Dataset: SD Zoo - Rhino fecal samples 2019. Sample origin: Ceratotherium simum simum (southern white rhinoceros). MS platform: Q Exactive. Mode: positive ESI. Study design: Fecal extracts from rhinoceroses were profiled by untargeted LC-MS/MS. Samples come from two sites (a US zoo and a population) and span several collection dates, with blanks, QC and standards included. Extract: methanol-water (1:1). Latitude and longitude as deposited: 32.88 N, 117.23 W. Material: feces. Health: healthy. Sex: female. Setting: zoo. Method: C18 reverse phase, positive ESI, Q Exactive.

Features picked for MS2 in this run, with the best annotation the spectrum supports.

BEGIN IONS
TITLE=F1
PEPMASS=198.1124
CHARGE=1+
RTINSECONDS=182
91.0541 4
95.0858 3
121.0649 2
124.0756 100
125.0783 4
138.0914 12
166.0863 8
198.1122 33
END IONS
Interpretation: Ion C10H16NO3+, likely [M+H]+ of C10H15NO3; structure open. (p = 0.73).
Annotated peaks: 198.1122: C10H16NO3+ (precursor); 166.0863: C9H12NO2+; 138.0914: C8H12NO+; 124.0756: C7H10NO+; 91.0541: C7H7+

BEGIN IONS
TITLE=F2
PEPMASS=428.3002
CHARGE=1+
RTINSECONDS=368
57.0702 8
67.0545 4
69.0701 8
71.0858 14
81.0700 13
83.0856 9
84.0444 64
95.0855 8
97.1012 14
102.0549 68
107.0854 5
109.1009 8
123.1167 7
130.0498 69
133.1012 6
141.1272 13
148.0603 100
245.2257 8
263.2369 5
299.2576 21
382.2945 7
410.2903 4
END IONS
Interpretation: Ion C23H42NO6+, likely [M+H]+ of C23H41NO6; structure open. (p = 0.93).
Annotated peaks: 410.2903: C23H40NO5+; 382.2945: C22H40NO4+; 299.2576: C18H35O3+; 263.2369: C18H31O+; 245.2257: C18H29+; 148.0603: C5H10NO4+; 141.1272: C9H17O+; 133.1012: C10H13+; 130.0498: C5H8NO3+; 123.1167: C9H15+; 109.1009: C8H13+; 107.0854: C8H11+; 102.0549: C4H8NO2+; 97.1012: C7H13+; 95.0855: C7H11+; 84.0444: C4H6NO+; 83.0856: C6H11+; 81.0700: C6H9+; 71.0858: C5H11+; 69.0701: C5H9+; 67.0545: C5H7+; 57.0702: C4H9+

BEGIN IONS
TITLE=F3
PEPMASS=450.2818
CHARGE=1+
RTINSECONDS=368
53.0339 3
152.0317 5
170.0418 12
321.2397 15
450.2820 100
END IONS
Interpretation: The ion is C23H41NNaO6+. (p = 0.97).
Annotated peaks: 450.2820: C23H41NNaO6+ (precursor); 321.2397: C18H34NaO3+; 170.0418: C5H9NNaO4+; 152.0317: C5H7NNaO3+

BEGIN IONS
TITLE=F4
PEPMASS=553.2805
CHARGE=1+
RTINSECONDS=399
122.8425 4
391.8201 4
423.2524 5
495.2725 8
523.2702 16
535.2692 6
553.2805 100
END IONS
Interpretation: Level 4: C26H33FN10O3 | [M+H]+.
Annotated peaks: 553.2805: C26H34FN10O3+ (precursor); 535.2692: C26H32FN10O2+; 523.2702: C25H32FN10O2+; 495.2725: C24H32FN10O+

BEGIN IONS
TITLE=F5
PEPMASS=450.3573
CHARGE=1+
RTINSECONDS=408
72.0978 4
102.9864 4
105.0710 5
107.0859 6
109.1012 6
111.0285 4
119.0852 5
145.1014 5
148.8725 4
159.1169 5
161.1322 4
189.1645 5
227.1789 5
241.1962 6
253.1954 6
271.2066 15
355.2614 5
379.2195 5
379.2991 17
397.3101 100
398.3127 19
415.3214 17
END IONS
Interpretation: Ion C27H48NO4+, likely [M+NH4]+ of C27H44O4; structure open. (p = 0.95).
Candidates for C27H44O4 [M+NH4]+, with the chance of each: 3beta,7alpha-Dihydroxy-5-cholestenoate, CC(CCCC(C)C1CCC2C3C(O)C=C4CC(O)CCC4(C)C3CCC12C)C(=O)O, p=24%; CC12CCC3C(C(CCCCCCCC(=O)O)CC4CC(=O)CCC43C)C1CCC2O, p=5%; something else, p=71%
Annotated peaks: 415.3214: C27H43O3+; 397.3101: C27H41O2+; 379.2991: C27H39O+; 227.1789: C17H23+; 189.1645: C14H21+; 161.1322: C12H17+; 159.1169: C12H15+; 145.1014: C11H13+; 119.0852: C9H11+; 109.1012: C8H13+; 107.0859: C8H11+

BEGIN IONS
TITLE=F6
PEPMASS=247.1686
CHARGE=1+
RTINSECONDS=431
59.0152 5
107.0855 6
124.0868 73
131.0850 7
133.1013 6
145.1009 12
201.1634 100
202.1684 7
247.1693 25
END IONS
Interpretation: The ion is C16H23O2+. (p = 1.00).
Annotated peaks: 247.1693: C16H23O2+ (precursor); 201.1634: C15H21+; 145.1009: C11H13+; 133.1013: C10H13+; 131.0850: C10H11+; 107.0855: C8H11+
